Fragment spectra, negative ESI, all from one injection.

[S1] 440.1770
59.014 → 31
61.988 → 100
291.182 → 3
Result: The ion is best explained as C17H30NO12-. Collision energy 27.5.
Peak formulas, by exact mass: 59.014 C2H3O2-

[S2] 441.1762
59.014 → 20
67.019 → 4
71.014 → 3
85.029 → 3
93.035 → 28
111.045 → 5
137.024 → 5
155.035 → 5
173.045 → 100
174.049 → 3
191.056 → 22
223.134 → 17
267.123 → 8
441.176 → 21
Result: Likely formula C21H30O10 ([M-H]-, ion C21H29O10-). Estimated probability 0.92. Collision energy 27.5.
Peak formulas, by exact mass: 441.176 C21H29O10- (precursor); 223.134 C13H19O3-; 191.056 C7H11O6-; 173.045 C7H9O5-; 155.035 C7H7O4-; 137.024 C7H5O3-; 111.045 C6H7O2-; 93.035 C6H5O-; 67.019 C4H3O-; 59.014 C2H3O2-

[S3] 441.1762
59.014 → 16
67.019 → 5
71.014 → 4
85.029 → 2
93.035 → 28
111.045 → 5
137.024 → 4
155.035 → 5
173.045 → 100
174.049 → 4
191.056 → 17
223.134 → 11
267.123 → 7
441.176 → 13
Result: Likely formula C21H30O10 ([M-H]-, ion C21H29O10-). Estimated probability 0.92. Collision energy 27.5.
Peak formulas, by exact mass: 441.176 C21H29O10- (precursor); 223.134 C13H19O3-; 191.056 C7H11O6-; 173.045 C7H9O5-; 155.035 C7H7O4-; 137.024 C7H5O3-; 111.045 C6H7O2-; 93.035 C6H5O-; 67.019 C4H3O-; 59.014 C2H3O2-

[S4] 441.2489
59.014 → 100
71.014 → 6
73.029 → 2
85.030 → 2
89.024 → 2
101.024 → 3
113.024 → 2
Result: Likely formula C23H38O8 ([M-H]-, ion C23H37O8-). Estimated probability 0.93. Collision energy 27.5.
Peak formulas, by exact mass: 71.014 C3H3O2-; 59.014 C2H3O2-

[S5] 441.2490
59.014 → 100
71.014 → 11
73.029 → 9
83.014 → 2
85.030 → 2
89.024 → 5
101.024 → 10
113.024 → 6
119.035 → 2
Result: Likely formula C23H38O8 ([M-H]-, ion C23H37O8-). Estimated probability 0.93. Collision energy 27.5.
Peak formulas, by exact mass: 113.024 C5H5O3-; 101.024 C4H5O3-; 89.024 C3H5O3-; 73.029 C3H5O2-; 71.014 C3H3O2-; 59.014 C2H3O2-

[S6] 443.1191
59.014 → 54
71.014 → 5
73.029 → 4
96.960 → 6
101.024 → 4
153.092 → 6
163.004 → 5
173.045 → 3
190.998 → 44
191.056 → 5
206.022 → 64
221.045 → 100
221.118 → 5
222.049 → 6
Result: Likely formula C17H20O10 ([M+CH3COO]-, ion C19H23O12-). Estimated probability 0.92. Collision energy 27.5.
Peak formulas, by exact mass: 221.045 C11H9O5-; 206.022 C10H6O5-•; 191.056 C7H11O6-; 153.092 C9H13O2-; 71.014 C3H3O2-; 59.014 C2H3O2-

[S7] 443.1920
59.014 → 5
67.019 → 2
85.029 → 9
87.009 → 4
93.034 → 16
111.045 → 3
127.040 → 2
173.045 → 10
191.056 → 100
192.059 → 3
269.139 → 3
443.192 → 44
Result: Likely formula C21H32O10 ([M-H]-, ion C21H31O10-). Estimated probability 0.98. Collision energy 27.5.
Peak formulas, by exact mass: 443.192 C21H31O10- (precursor); 191.056 C7H11O6-; 173.045 C7H9O5-; 93.034 C6H5O-; 85.029 C4H5O2-; 59.014 C2H3O2-

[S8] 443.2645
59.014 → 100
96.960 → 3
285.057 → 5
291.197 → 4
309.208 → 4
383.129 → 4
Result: Composition C23H39O8-; not identified further. Estimated probability 0.95. Collision energy 27.5.
Peak formulas, by exact mass: 309.208 C18H29O4-; 59.014 C2H3O2-

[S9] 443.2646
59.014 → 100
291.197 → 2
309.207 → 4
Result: Composition C23H39O8-; not identified further. Estimated probability 0.95. Collision energy 27.5.
Peak formulas, by exact mass: 59.014 C2H3O2-

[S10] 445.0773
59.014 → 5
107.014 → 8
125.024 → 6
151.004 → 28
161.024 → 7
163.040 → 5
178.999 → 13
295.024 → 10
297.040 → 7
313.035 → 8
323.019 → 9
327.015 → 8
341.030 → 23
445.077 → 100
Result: Likely formula C21H18O11 ([M-H]-, ion C21H17O11-). Estimated probability 1.00. Collision energy 27.5.
Peak formulas, by exact mass: 445.077 C21H17O11- (precursor); 297.040 C16H9O6-; 163.040 C9H7O3-; 161.024 C9H5O3-; 125.024 C6H5O3-; 59.014 C2H3O2-

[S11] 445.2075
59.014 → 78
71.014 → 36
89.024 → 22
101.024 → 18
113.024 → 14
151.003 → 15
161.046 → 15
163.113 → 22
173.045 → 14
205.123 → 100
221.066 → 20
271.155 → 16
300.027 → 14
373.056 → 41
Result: Composition C21H33O10-; not identified further. Estimated probability 1.00. Collision energy 27.5.
Peak formulas, by exact mass: 221.066 C8H13O7-; 205.123 C13H17O2-; 173.045 C7H9O5-; 163.113 C11H15O-; 161.046 C6H9O5-; 113.024 C5H5O3-; 101.024 C4H5O3-; 89.024 C3H5O3-; 71.014 C3H3O2-; 59.014 C2H3O2-

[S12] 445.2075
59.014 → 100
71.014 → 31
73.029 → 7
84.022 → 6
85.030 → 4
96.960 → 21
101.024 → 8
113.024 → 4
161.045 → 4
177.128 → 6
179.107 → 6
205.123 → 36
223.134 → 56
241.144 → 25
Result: Composition C21H33O10-; not identified further. Class: Prenol lipids. Estimated probability 0.99. Collision energy 27.5.
Peak formulas, by exact mass: 241.144 C13H21O4-; 223.134 C13H19O3-; 205.123 C13H17O2-; 179.107 C11H15O2-; 177.128 C12H17O-; 161.045 C6H9O5-; 113.024 C5H5O3-; 101.024 C4H5O3-; 85.030 C4H5O2-; 73.029 C3H5O2-; 71.014 C3H3O2-; 59.014 C2H3O2-

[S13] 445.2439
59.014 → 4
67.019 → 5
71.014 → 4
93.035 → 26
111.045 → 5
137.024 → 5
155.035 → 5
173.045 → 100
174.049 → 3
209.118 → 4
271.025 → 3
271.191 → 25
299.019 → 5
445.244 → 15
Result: Composition C22H37O9-; not identified further. Class: Organooxygen compounds. Estimated probability 0.95. Collision energy 27.5.
Peak formulas, by exact mass: 445.244 C22H37O9- (precursor); 271.191 C15H27O4-; 173.045 C7H9O5-; 155.035 C7H7O4-; 137.024 C7H5O3-; 111.045 C6H7O2-; 93.035 C6H5O-; 67.019 C4H3O-; 59.014 C2H3O2-

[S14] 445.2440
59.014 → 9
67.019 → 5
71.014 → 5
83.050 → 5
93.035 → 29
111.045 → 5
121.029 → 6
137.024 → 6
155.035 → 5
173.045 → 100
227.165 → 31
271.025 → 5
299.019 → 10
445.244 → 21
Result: Likely formula C22H38O9 ([M-H]-, ion C22H37O9-). Class: Organooxygen compounds. Estimated probability 0.93. Collision energy 27.5.
Peak formulas, by exact mass: 445.244 C22H37O9- (precursor); 227.165 C13H23O3-; 173.045 C7H9O5-; 155.035 C7H7O4-; 137.024 C7H5O3-; 121.029 C7H5O2-; 111.045 C6H7O2-; 93.035 C6H5O-; 83.050 C5H7O-; 71.014 C3H3O2-; 67.019 C4H3O-; 59.014 C2H3O2-

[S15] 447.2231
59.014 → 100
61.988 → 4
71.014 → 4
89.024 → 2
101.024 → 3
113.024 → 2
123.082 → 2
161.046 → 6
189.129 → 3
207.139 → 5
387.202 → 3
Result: Composition C21H35O10-; not identified further. Class: Prenol lipids. Estimated probability 1.00. Collision energy 27.5.
Peak formulas, by exact mass: 207.139 C13H19O2-; 161.046 C6H9O5-; 71.014 C3H3O2-; 59.014 C2H3O2-

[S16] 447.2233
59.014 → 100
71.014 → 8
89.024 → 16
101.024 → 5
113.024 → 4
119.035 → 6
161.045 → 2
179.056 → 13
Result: Composition C21H35O10-; not identified further. Class: Prenol lipids. Estimated probability 1.00. Collision energy 27.5.
Peak formulas, by exact mass: 179.056 C6H11O6-; 119.035 C4H7O4-; 101.024 C4H5O3-; 89.024 C3H5O3-; 71.014 C3H3O2-; 59.014 C2H3O2-

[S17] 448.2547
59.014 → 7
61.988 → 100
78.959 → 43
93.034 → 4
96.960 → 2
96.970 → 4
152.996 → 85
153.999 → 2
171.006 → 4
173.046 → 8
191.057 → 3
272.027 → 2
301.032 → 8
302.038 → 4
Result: Unknown. Collision energy 27.5.

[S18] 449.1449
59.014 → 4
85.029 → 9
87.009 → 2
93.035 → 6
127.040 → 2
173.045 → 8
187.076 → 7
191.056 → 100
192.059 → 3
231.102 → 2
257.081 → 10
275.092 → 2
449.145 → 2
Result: Likely formula C22H26O10 ([M-H]-, ion C22H25O10-). Estimated probability 0.96. Collision energy 27.5.
Peak formulas, by exact mass: 449.145 C22H25O10- (precursor); 191.056 C7H11O6-; 187.076 C12H11O2-; 173.045 C7H9O5-; 93.035 C6H5O-; 85.029 C4H5O2-; 59.014 C2H3O2-

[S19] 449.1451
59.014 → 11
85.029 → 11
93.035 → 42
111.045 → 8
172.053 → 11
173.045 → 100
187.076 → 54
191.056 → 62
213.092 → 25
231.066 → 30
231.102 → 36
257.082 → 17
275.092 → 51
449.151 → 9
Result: Likely formula C22H26O10 ([M-H]-, ion C22H25O10-). Class: Organooxygen compounds. Estimated probability 0.97. Collision energy 27.5.
Peak formulas, by exact mass: 449.151 C22H25O10- (precursor); 275.092 C15H15O5-; 257.082 C15H13O4-; 213.092 C14H13O2-; 191.056 C7H11O6-; 187.076 C12H11O2-; 173.045 C7H9O5-; 172.053 C11H8O2-•; 111.045 C6H7O2-; 93.035 C6H5O-; 85.029 C4H5O2-; 59.014 C2H3O2-

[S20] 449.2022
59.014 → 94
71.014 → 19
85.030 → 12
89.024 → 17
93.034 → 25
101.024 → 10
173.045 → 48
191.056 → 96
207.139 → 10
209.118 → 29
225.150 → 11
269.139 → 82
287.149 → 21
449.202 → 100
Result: Likely formula C20H34O11 ([M-H]-, ion C20H33O11-). Estimated probability 0.99. Collision energy 27.5.
Peak formulas, by exact mass: 449.202 C20H33O11- (precursor); 225.150 C13H21O3-; 209.118 C12H17O3-; 207.139 C13H19O2-; 191.056 C7H11O6-; 173.045 C7H9O5-; 101.024 C4H5O3-; 93.034 C6H5O-; 89.024 C3H5O3-; 85.030 C4H5O2-; 71.014 C3H3O2-; 59.014 C2H3O2-

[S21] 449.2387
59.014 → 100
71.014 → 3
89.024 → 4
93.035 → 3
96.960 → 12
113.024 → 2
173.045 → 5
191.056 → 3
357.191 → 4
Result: Composition C21H37O10-; not identified further. Estimated probability 1.00. Collision energy 27.5.
Peak formulas, by exact mass: 173.045 C7H9O5-; 89.024 C3H5O3-; 59.014 C2H3O2-
Structure candidates for C19H34O8 [M+CH3COO]-, most likely first: 0.09 7-Megastigmene-3,6,9-triol 9-glucoside, CC(C=CC1(O)C(C)CC(O)CC1(C)C)OC1OC(CO)C(O)C(O)C1O; 0.04 Rehmaionoside B, CC(O)C=CC1(O)C(C)(C)CCCC1(C)OC1OC(CO)C(O)C(O)C1O; 0.87 not listed

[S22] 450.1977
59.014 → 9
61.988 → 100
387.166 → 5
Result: Formula only (level 4): ion C19H32NO11-; adduct uncertain. Collision energy 27.5.
Peak formulas, by exact mass: 387.166 C18H27O9-; 59.014 C2H3O2-

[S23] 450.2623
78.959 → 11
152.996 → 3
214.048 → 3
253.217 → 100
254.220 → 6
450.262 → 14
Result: Lipid: LPE 16:1 (C21H42NO7P, [M-H]-). Collision energy 27.5.
Peak formulas, by exact mass: 450.262 C21H41NO7P- (precursor); 253.217 C16H29O2-; 78.959 O3P-

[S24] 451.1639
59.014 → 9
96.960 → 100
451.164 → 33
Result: Likely formula C19H32O10S ([M-H]-, ion C19H31O10S-). Estimated probability 0.97. Collision energy 27.5.
Peak formulas, by exact mass: 451.164 C19H31O10S- (precursor); 96.960 HO4S-; 59.014 C2H3O2-

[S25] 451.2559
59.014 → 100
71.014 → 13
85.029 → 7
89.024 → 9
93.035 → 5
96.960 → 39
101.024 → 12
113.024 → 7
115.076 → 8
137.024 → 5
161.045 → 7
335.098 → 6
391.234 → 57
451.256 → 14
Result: Composition C21H39O10-; not identified further. Estimated probability 0.99. Collision energy 27.5.
Peak formulas, by exact mass: 451.256 C21H39O10- (precursor); 391.234 C19H35O8-; 161.045 C6H9O5-; 137.024 C7H5O3-; 115.076 C6H11O2-; 113.024 C5H5O3-; 101.024 C4H5O3-; 93.035 C6H5O-; 89.024 C3H5O3-; 85.029 C4H5O2-; 71.014 C3H3O2-; 59.014 C2H3O2-

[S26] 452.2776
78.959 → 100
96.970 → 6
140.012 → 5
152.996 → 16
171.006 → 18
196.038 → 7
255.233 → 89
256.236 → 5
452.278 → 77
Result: lysophosphatidylethanolamine; LPE 16:0; C21H44NO7P; [M-H]-. Collision energy 27.5.
Peak formulas, by exact mass: 452.278 C21H43NO7P- (precursor); 196.038 C5H11NO5P-; 171.006 C3H8O6P-; 152.996 C3H6O5P-; 140.012 C2H7NO4P-; 96.970 H2O4P-; 78.959 O3P-

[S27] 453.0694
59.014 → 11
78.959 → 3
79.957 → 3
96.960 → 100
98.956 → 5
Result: Likely formula C16H22O13S ([M-H]-, ion C16H21O13S-). Estimated probability 0.95. Collision energy 27.5.
Peak formulas, by exact mass: 96.960 HO4S-; 59.014 C2H3O2-
Structure candidates for C16H22O13S [M-H]-, most likely first: 0.12 O=C(O)C1=COC(OC2OC(CO)C(O)C(O)C2O)C2C(COS(=O)(=O)O)=CCC12 (in silico); 0.03 C=CC1C(OC2OC(CO)C(O)C(O)C2O)OC=C2C(=O)OCCC21OS(=O)(=O)O (in silico); 0.85 not listed

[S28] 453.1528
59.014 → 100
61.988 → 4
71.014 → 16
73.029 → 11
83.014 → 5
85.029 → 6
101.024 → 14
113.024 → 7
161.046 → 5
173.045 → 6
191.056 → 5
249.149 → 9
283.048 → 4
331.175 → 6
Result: Formula C21H22N6O6 ([M-H]-), rings plus double bonds: 14. No structure assigned. Collision energy 27.5.
Peak formulas, by exact mass: 283.048 C13H7N4O4-; 191.056 C7H11O6-; 173.045 C7H9O5-; 161.046 C6H9O5-; 113.024 C5H5O3-; 101.024 C4H5O3-; 85.029 C4H5O2-; 83.014 C4H3O2-; 73.029 C3H5O2-; 71.014 C3H3O2-; 59.014 C2H3O2-

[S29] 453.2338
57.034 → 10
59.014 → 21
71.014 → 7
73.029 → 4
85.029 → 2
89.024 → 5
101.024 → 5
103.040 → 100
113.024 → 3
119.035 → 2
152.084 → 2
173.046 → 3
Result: Formula only (level 4): ion C20H37O11-; adduct uncertain. Collision energy 27.5.
Peak formulas, by exact mass: 103.040 C4H7O3-; 101.024 C4H5O3-; 89.024 C3H5O3-; 71.014 C3H3O2-; 59.014 C2H3O2-; 57.034 C3H5O-

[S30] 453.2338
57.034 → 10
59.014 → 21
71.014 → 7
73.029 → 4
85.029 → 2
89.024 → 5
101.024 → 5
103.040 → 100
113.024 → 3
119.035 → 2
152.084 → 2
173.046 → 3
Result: Precursor ion composition C20H37O11-; no structure assigned. Collision energy 27.5.
Peak formulas, by exact mass: 103.040 C4H7O3-; 101.024 C4H5O3-; 89.024 C3H5O3-; 71.014 C3H3O2-; 59.014 C2H3O2-; 57.034 C3H5O-

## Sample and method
Organism listed for the study: Calystegia hederacea
MS platform: Q Exactive
Project: Reference metabolome of Calystegia hederacea, several tissues, redundant spectra removed
